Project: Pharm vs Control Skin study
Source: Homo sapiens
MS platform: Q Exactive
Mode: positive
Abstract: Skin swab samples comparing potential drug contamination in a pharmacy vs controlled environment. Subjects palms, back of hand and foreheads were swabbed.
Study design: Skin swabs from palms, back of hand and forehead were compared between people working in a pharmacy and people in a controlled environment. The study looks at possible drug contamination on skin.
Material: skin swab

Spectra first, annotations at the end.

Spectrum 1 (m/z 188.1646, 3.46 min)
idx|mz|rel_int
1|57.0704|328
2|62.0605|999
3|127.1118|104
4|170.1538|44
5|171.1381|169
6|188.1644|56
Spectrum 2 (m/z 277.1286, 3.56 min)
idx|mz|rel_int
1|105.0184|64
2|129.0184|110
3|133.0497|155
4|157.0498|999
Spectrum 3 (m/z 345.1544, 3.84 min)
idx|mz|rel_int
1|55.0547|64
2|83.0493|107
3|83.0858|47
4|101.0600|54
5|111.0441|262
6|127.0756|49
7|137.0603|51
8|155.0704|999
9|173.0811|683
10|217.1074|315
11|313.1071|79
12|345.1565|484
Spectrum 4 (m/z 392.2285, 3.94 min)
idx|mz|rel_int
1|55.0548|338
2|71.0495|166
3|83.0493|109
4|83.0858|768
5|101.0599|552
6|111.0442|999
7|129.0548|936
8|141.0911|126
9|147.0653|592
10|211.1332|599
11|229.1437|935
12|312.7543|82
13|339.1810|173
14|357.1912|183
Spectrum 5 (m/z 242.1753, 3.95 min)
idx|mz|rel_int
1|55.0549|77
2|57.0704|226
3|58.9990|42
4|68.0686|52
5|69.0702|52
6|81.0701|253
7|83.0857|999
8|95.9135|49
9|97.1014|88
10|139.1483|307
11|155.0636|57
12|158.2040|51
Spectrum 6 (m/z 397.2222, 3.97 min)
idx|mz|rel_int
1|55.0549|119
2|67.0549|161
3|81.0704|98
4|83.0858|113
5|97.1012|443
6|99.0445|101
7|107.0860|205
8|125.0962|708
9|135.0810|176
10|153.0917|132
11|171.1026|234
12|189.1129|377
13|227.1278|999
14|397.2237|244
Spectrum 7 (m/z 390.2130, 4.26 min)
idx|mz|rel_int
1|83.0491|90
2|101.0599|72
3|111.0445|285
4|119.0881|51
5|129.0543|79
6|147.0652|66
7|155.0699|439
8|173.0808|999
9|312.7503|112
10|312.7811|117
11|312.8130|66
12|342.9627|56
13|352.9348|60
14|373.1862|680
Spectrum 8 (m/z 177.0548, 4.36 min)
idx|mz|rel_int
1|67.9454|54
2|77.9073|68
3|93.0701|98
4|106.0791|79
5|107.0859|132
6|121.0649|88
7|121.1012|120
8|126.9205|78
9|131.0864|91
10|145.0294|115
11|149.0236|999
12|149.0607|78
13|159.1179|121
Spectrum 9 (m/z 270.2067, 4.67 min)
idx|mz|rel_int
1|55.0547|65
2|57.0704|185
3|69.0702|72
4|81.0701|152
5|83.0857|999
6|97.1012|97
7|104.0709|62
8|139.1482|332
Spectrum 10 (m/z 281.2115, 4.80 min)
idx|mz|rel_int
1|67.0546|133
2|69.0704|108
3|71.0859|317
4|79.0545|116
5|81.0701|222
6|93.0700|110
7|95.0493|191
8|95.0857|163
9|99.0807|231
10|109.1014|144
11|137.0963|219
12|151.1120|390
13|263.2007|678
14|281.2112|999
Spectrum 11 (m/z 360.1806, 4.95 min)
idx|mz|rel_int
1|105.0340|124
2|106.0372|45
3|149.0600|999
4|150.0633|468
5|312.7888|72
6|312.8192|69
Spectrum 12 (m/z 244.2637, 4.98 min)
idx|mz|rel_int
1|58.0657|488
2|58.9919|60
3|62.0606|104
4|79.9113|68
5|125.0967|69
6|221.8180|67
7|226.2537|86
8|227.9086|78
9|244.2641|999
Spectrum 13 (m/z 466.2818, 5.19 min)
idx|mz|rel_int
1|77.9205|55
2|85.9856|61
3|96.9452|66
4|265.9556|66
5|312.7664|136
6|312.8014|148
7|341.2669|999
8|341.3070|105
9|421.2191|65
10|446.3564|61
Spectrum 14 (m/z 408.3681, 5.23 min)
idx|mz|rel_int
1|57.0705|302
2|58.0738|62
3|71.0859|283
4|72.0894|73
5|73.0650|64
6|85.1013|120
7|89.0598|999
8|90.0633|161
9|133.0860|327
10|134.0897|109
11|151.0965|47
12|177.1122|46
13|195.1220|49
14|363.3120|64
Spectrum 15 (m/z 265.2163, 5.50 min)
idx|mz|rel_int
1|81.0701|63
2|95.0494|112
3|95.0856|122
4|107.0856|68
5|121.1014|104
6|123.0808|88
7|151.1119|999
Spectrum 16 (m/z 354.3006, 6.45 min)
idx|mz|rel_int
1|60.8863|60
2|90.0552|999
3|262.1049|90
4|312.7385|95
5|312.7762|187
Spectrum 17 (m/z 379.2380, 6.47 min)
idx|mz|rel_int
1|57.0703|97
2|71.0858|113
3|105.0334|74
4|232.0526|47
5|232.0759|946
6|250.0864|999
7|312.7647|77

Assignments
1 (188.1646): Composition C10H22NO2+; not identified further. Likely class: Organonitrogen compounds.
Peak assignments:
  188.1644 C10H22NO2+ precursor
  171.1381 C10H19O2+ loss of NH3
  170.1538 C10H20NO+ loss of H2O
  127.1118 C8H15O+ loss of C2H7NO
  62.0605 C2H8NO+
  57.0704 C4H9+
2 (277.1286): [M+H]+ of Triethyl citrate (C12H20O7); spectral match. CCOC(=O)CC(O)(CC(=O)OCC)C(=O)OCC. Class: Organic acids and derivatives > Carboxylic acids and derivatives.
Peak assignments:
  157.0498 C7H9O4+
  133.0497 C5H9O4+
  129.0184 C5H5O4+
  105.0184 C3H5O4+
3 (345.1544): Composition C16H25O8+; not identified further.
Peak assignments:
  345.1565 C16H25O8+ precursor
  217.1074 C10H17O5+
  173.0811 C8H13O4+
  155.0704 C8H11O3+
  137.0603 C8H9O2+
  127.0756 C7H11O2+
  111.0441 C6H7O2+
  101.0600 C5H9O2+
  83.0858 C6H11+
  83.0493 C5H7O+
  55.0547 C4H7+
4 (392.2285): Likely formula C18H30O8 ([M+NH4]+, ion C18H34NO8+).
Structure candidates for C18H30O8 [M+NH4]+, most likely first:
  6-[6-(5-carboxypentanoyloxy)hexoxy]-6-oxohexanoic acid, O=C(O)CCCCC(=O)OCCCCCCOC(=O)CCCCC(=O)O (16%)
  6-[4-(5-carboxypentanoyloxy)hexoxy]-6-oxohexanoic acid, CCC(CCCOC(=O)CCCCC(=O)O)OC(=O)CCCCC(=O)O (4%)
  CC(CCCOC(=O)CCCCC(=O)O)COC(=O)CCCCC(=O)O (4%)
  6-[5-(5-carboxypentanoyloxy)hexoxy]-6-oxohexanoic acid, CC(CCCCOC(=O)CCCCC(=O)O)OC(=O)CCCCC(=O)O (4%)
  CC(CCOC(=O)CCCCC(=O)O)CCOC(=O)CCCCC(=O)O (3%)
  something else (69%)
Peak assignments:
  357.1912 C18H29O7+ loss of H2O + NH3
  339.1810 C18H27O6+ loss of 2 H2O + NH3
  229.1437 C12H21O4+
  211.1332 C12H19O3+
  147.0653 C6H11O4+
  141.0911 C8H13O2+
  129.0548 C6H9O3+
  111.0442 C6H7O2+
  101.0599 C5H9O2+
  83.0858 C6H11+
  83.0493 C5H7O+
  71.0495 C4H7O+
  55.0548 C4H7+
5 (242.1753): Composition C13H24NO3+; not identified further. Likely class: Carboxylic acids and derivatives.
Peak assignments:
  139.1483 C10H19+
  97.1014 C7H13+
  83.0857 C6H11+
  81.0701 C6H9+
  69.0702 C5H9+
  57.0704 C4H9+
  55.0549 C4H7+
6 (397.2222): Composition C21H33O7+; not identified further. This ion alone may not settle the call.
Peak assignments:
  397.2237 C21H33O7+ precursor
  227.1278 C12H19O4+
  189.1129 C9H17O4+
  171.1026 C9H15O3+
  153.0917 C9H13O2+
  135.0810 C9H11O+
  125.0962 C8H13O+
  107.0860 C8H11+
  99.0445 C5H7O2+
  97.1012 C7H13+
  83.0858 C6H11+
  81.0704 C6H9+
  67.0549 C5H7+
  55.0549 C4H7+
7 (390.2130): Likely formula C18H28O8 ([M+NH4]+, ion C18H32NO8+). Likely class: Carboxylic acids and derivatives.
Structure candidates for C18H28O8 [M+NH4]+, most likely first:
  O=C1CCCCC(=O)OCCOC(=O)CCCCC(=O)OCCCCO1 (in silico) (11%)
  something else (89%)
Peak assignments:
  373.1862 C18H29O8+ loss of NH3
  173.0808 C8H13O4+
  155.0699 C8H11O3+
  147.0652 C6H11O4+
  129.0543 C6H9O3+
  111.0445 C6H7O2+
  101.0599 C5H9O2+
  83.0491 C5H7O+
8 (177.0548): Composition C10H9O3+; not identified further.
Structure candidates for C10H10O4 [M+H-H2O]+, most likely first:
  Monoethyl phthalate, CCOC(=O)c1ccccc1C(=O)O (18%)
  something else (82%)
Peak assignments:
  149.0607 C9H9O2+ loss of CO
  149.0236 C8H5O3+ loss of C2H4
  145.0294 C9H5O2+ loss of CH4O
  121.0649 C8H9O+ loss of C2O2
  93.0701 C7H9+ loss of C3O3
9 (270.2067): Composition C15H28NO3+; not identified further. Likely class: Carboxylic acids and derivatives.
Peak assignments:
  139.1482 C10H19+
  104.0709 C4H10NO2+
  97.1012 C7H13+
  83.0857 C6H11+
  81.0701 C6H9+
  69.0702 C5H9+
  57.0704 C4H9+
  55.0547 C4H7+
10 (281.2115): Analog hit: FA 18:3;O | [M+H]+ | delta -14.0157 | -CH2. (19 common, 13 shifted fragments) Ion C17H29O3+, neutral C17H28O3. Suggests one CH2 fewer (demethylated form or lower homolog). The formula is firmer than the structure.
Peak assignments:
  281.2112 C17H29O3+ precursor
  263.2007 C17H27O2+ loss of H2O
  151.1120 C10H15O+
  137.0963 C9H13O+
  109.1014 C8H13+
  99.0807 C6H11O+
  95.0857 C7H11+
  95.0493 C6H7O+
  93.0700 C7H9+
  81.0701 C6H9+
  79.0545 C6H7+
  71.0859 C5H11+
  69.0704 C5H9+
  67.0546 C5H7+
11 (360.1806): No annotation.
12 (244.2637): Likely formula C15H33NO ([M+H]+, ion C15H34NO+).
Structure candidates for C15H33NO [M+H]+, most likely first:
  laurixamine, CCCCCCCCCCCCOCCCN (46%)
  something else (54%)
Peak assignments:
  244.2641 C15H34NO+ precursor
  226.2537 C15H32N+ loss of H2O
  62.0606 C2H8NO+
  58.0657 C3H8N+
13 (466.2818): Unknown.
14 (408.3681): Likely formula C22H46O5 ([M+NH4]+, ion C22H50NO5+). Likely class: Organooxygen compounds.
Structure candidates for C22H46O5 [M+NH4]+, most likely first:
  2-[2-[2-(2-tetradecoxyethoxy)ethoxy]ethoxy]ethanol, CCCCCCCCCCCCCCOCCOCCOCCOCCO (56%)
  something else (44%)
Peak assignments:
  363.3120 C20H43O5+ loss of C2H7N
  195.1220 C8H19O5+
  151.0965 C6H15O4+
  85.1013 C6H13+
  73.0650 C4H9O+
  71.0859 C5H11+
  57.0705 C4H9+
15 (265.2163): Composition C17H29O2+; not identified further.
Peak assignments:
  151.1119 C10H15O+
  123.0808 C8H11O+
  121.1014 C9H13+
  107.0856 C8H11+
  95.0856 C7H11+
  95.0494 C6H7O+
  81.0701 C6H9+
16 (354.3006): Composition C21H40NO3+; not identified further. Likely class: Carboxylic acids and derivatives.
Structure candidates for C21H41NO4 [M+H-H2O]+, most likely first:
  2-(12-hydroxyoctadecanoylamino)propanoic acid, CCCCCCC(O)CCCCCCCCCCC(=O)NC(C)C(=O)O (30%)
  something else (70%)
Peak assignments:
  90.0552 C3H8NO2+
17 (379.2380): C24H27NO2, seen as [M+NH4]+; assigned to Octocrylene, CCCCC(CC)COC(=O)C(C#N)=C(c1ccccc1)c1ccccc1. Likely class: Benzene and substituted derivatives.
Structure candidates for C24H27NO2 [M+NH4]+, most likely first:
  Octocrylene, CCCCC(CC)COC(=O)C(C#N)=C(c1ccccc1)c1ccccc1 (96%)
  something else (4%)
Peak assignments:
  250.0864 C16H12NO2+
  105.0334 C7H5O+
  71.0858 C5H11+
  57.0703 C4H9+
